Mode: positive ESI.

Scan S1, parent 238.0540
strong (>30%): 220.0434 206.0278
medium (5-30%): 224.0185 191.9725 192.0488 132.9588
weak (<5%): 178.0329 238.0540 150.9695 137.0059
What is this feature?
Fragments: 220.0434 C11H10NO2S+, 206.0278 C10H8NO2S+. Likely formula C11H11NO3S ([M+H]+, ion C11H12NO3S+). Retention 643 s.
Ranked candidates for C11H11NO3S [M+H]+: 2-(4-oxo-3,5-dihydro-2H-1,5-benzothiazepin-3-yl)acetic acid, O=C(O)CC1CSc2ccccc2NC1=O, p=0.09 | COC(=O)Cc1cc(OC)cc2scnc12 (in silico), p=0.06 | 3-(1,3-benzothiazol-2-yl)-3-methoxypropanoic acid, COC(CC(=O)O)c1nc2ccccc2s1, p=0.03 | none of these, p=0.82

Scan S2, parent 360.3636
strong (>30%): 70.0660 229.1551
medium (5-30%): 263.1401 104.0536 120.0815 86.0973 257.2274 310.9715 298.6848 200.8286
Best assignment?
Assigned ions: 120.0815 C8H10N+, 70.0660 C4H8N+. Composition C25H46N+; not identified further. Retention 648 s.

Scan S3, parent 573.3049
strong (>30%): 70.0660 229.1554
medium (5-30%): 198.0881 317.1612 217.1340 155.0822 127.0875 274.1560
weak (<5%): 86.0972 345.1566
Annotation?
Fragment formulas: 229.1554 C11H21N2O3+, 198.0881 C8H12N3O3+, 70.0660 C4H8N+. Likely formula C28H40N6O7 ([M+H]+, ion C28H41N6O7+). Retention 644 s.

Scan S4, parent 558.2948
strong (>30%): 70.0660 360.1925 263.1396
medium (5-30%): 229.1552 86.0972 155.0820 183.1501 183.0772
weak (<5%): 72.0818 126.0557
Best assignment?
Main product ions: 360.1925 C19H26N3O4+, 263.1396 C14H19N2O3+, 229.1552 C11H21N2O3+, 70.0660 C4H8N+. Likely formula C28H39N5O7 ([M+H]+, ion C28H40N5O7+). Retention 641 s.

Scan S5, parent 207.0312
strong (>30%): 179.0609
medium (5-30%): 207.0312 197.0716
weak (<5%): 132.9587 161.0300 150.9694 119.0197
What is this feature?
Not annotated. Retention 647 s.

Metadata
Source: Pseudomonas putida
Acquired on: Q Exactive
Preparation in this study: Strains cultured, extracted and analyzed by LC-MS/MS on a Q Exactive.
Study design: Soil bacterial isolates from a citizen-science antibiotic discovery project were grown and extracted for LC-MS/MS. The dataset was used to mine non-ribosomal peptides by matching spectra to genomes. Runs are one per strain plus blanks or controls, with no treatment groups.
Run details: strain: NA-1
Data set: Tiny Earth JGI strains Batch 1
Accession: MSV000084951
